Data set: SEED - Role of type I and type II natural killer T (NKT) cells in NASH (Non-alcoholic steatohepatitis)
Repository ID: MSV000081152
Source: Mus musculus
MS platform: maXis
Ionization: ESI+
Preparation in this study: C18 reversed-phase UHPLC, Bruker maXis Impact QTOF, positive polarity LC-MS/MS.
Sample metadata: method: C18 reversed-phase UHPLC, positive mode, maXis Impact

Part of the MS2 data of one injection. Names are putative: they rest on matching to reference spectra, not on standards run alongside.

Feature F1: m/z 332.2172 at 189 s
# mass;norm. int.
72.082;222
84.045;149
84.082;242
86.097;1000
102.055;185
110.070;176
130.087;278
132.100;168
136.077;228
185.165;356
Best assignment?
C15H30N3O5+; most likely C15H29N3O5 as [M+H]+. No structure assigned.
Peaks: 185.165: C10H21N2O+ | 136.077: C8H10NO+ | 130.087: C6H12NO2+ | 102.055: C4H8NO2+ | 86.097: C5H12N+ | 84.045: C4H6NO+

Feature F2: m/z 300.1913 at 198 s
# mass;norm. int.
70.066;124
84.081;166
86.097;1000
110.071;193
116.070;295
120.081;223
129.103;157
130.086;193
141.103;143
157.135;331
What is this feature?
C14H26N3O4+; most likely C14H25N3O4 as [M+H]+. No structure assigned.
Chance of each structure for C14H25N3O4 [M+H]+: Leu-Ala-Pro, CC(C)CC(N)C(=O)NC(C)C(=O)N1CCCC1C(=O)O 0.08 | Ala-Ile-Pro, CCC(C)C(NC(=O)C(C)N)C(=O)N1CCCC1C(=O)O 0.03 | other 0.89
Peaks: 157.135: C8H17N2O+ | 141.103: C7H13N2O+ | 130.086: C6H12NO2+ | 129.103: C6H13N2O+ | 116.070: C5H10NO2+ | 110.071: C5H8N3+ | 86.097: C5H12N+ | 84.081: C5H10N+ | 70.066: C4H8N+

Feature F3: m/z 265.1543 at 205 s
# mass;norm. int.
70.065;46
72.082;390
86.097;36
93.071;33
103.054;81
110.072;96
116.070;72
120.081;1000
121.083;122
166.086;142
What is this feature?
C14H20N2O3, seen as [M+H]+. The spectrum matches Valylphenylalanine, CC(C)C(N)C(=O)NC(Cc1ccccc1)C(=O)O (MSI level 2). Class: Organic acids and derivatives > Carboxylic acids and derivatives.
Peaks: 166.086: C9H12NO2+ from *NC(Cc1ccccc1)C(=O)O | 103.054: C8H7+ | 93.071: C7H9+ from *Cc1ccccc1

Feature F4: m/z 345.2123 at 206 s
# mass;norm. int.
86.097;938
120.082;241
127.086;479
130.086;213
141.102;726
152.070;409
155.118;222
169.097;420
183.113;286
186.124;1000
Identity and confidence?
C15H29N4O5+; most likely C15H28N4O5 as [M+H]+. No structure assigned.
Chance of each structure for C15H28N4O5 [M+H]+: Asn-Val-Leu, CC(C)CC(NC(=O)C(NC(=O)C(N)CC(N)=O)C(C)C)C(=O)O 0.19 | Asn-Val-Ile, CCC(C)C(NC(=O)C(NC(=O)C(N)CC(N)=O)C(C)C)C(=O)O 0.05 | other 0.76
Peaks: 186.124: C8H16N3O2+ | 183.113: C9H15N2O2+ | 169.097: C8H13N2O2+ | 155.118: C8H15N2O+ | 152.070: C8H10NO2+ | 141.102: C7H13N2O+ | 130.086: C6H12NO2+ | 127.086: C6H11N2O+ | 86.097: C5H12N+

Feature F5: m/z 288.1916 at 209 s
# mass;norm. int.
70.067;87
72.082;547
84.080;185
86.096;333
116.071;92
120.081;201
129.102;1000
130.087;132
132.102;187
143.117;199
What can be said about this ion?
C13H26N3O4+; most likely C13H25N3O4 as [M+H]+. No structure assigned.
Peaks: 143.117: C7H15N2O+ | 132.102: C6H14NO2+ | 130.087: C6H12NO2+ | 129.102: C6H13N2O+ | 116.071: C5H10NO2+ | 86.096: C5H12N+ | 84.080: C5H10N+ | 72.082: C4H10N+

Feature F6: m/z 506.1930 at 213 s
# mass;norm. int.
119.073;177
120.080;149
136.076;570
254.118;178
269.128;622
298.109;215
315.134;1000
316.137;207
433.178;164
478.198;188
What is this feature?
C27H28N3O7+; most likely C27H27N3O7 as [M+H]+. No structure assigned. Class: Carboxylic acids and derivatives.
Chance of each structure for C27H27N3O7 [M+H]+: NC1Cc2ccc(O)c(c2)Oc2ccc(cc2)CC(C(=O)O)NC(=O)C(Cc2ccc(O)cc2)NC1=O (in silico) 0.14 | NC1Cc2ccc(cc2)Oc2cc(ccc2O)CC(C(=O)O)N=C(O)C(Cc2ccc(O)cc2)N=C1O (in silico) 0.03 | other 0.83
Peaks: 478.198: C26H28N3O6+ loss of CO | 315.134: C17H19N2O4+ | 269.128: C16H17N2O2+ | 254.118: C16H16NO2+ | 136.076: C8H10NO+ | 119.073: C8H9N+•

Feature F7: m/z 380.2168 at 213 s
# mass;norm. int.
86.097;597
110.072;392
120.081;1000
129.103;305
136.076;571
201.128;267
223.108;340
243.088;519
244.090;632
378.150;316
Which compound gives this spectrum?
C19H30N3O5+; most likely C19H29N3O5 as [M+H]+. No structure assigned.
Peaks: 223.108: C11H15N2O3+ | 201.128: C14H17O+ | 136.076: C8H10NO+ | 86.097: C5H12N+

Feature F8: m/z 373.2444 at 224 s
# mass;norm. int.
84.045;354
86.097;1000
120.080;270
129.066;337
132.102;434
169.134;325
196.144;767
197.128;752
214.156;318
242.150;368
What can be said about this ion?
C17H33N4O5+; most likely C17H32N4O5 as [M+H]+. No structure assigned.
Chance of each structure for C17H32N4O5 [M+H]+: Gln-Leu-Leu, CC(C)CC(NC(=O)C(CC(C)C)NC(=O)C(N)CCC(N)=O)C(=O)O 0.06 | Gln-Ile-Leu, CCC(C)C(NC(=O)C(N)CCC(N)=O)C(=O)NC(CC(C)C)C(=O)O 0.04 | Gln-Leu-Ile, CCC(C)C(NC(=O)C(CC(C)C)NC(=O)C(N)CCC(N)=O)C(=O)O 0.03 | other 0.87
Peaks: 242.150: C11H20N3O3+ | 214.156: C10H20N3O2+ | 197.128: C10H17N2O2+ | 196.144: C10H18N3O+ | 169.134: C9H17N2O+ | 132.102: C6H14NO2+ | 129.066: C5H9N2O2+ | 86.097: C5H12N+

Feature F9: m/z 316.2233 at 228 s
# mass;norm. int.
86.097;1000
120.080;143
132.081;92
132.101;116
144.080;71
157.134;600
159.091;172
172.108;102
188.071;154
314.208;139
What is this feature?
C15H30N3O4+; most likely C15H29N3O4 as [M+H]+. No structure assigned.
Chance of each structure for C15H29N3O4 [M+H]+: Leu-Ala-Leu, CC(C)CC(N)C(=O)NC(C)C(=O)NC(CC(C)C)C(=O)O 0.13 | Leu-Ala-Ile, CCC(C)C(NC(=O)C(C)NC(=O)C(N)CC(C)C)C(=O)O 0.04 | Ile-Ala-Leu, CCC(C)C(N)C(=O)NC(C)C(=O)NC(CC(C)C)C(=O)O 0.04 | Ile-Ala-Ile, CCC(C)C(N)C(=O)NC(C)C(=O)NC(C(=O)O)C(C)CC 0.03 | other 0.76
Peaks: 172.108: C7H14N3O2+ | 157.134: C8H17N2O+ | 132.101: C6H14NO2+ | 132.081: C9H10N+ | 86.097: C5H12N+

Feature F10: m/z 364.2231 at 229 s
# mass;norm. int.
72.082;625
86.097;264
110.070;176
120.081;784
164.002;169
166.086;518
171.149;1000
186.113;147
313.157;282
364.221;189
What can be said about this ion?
C19H30N3O4+; most likely C19H29N3O4 as [M+H]+. No structure assigned. Class: Polypeptides.
Chance of each structure for C19H29N3O4 [M+H]+: Val-Val-Phe, CC(C)C(N)C(=O)NC(C(=O)NC(Cc1ccccc1)C(=O)O)C(C)C 0.29 | other 0.71
Peaks: 186.113: C9H16NO3+ | 171.149: C9H19N2O+ | 166.086: C9H12NO2+ | 110.070: C5H8N3+ | 86.097: C5H12N+

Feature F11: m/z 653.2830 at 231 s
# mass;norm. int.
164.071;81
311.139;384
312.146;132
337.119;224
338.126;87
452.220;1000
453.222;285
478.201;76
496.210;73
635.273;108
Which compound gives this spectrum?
C31H38FN8O7+ fits the precursor and fragments; [M+H]+ of C31H37FN8O7. Structure not assigned.
Peaks: 635.273: C31H36FN8O6+ loss of H2O | 496.210: C24H27FN7O4+ | 311.139: C18H19N2O3+

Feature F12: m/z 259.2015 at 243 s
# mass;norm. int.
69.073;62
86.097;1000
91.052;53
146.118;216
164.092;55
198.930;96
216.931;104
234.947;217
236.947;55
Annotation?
C13H27N2O3+; most likely C13H26N2O3 as [M+H]+. No structure assigned. Class: Carboxylic acids and derivatives.
Chance of each structure for C13H26N2O3 [M+H]+: Leu-leu-ome, COC(=O)C(CC(C)C)NC(=O)C(N)CC(C)C 0.20 | other 0.80
Peaks: 146.118: C7H16NO2+ | 86.097: C5H12N+

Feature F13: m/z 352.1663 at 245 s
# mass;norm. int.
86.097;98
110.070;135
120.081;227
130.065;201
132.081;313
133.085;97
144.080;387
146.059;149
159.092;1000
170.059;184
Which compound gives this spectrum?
Putatively Trp-Phe (C20H21N3O3, [M+H]+): NC(Cc1c[nH]c2ccccc12)C(=O)NC(Cc1ccccc1)C(=O)O Stereochemistry is not determined. Compound class: Organic acids and derivatives > Carboxylic acids and derivatives.
Peaks: 170.059: C11H8NO+ | 159.092: C10H11N2+ tryptophan immonium | 146.059: C9H8NO+ | 144.080: C10H10N+ | 132.081: C9H10N+ from *Cc1c[nH]c2ccccc12 | 130.065: C9H8N+ indolylmethyl (quinolinium) | 86.097: C5H12N+
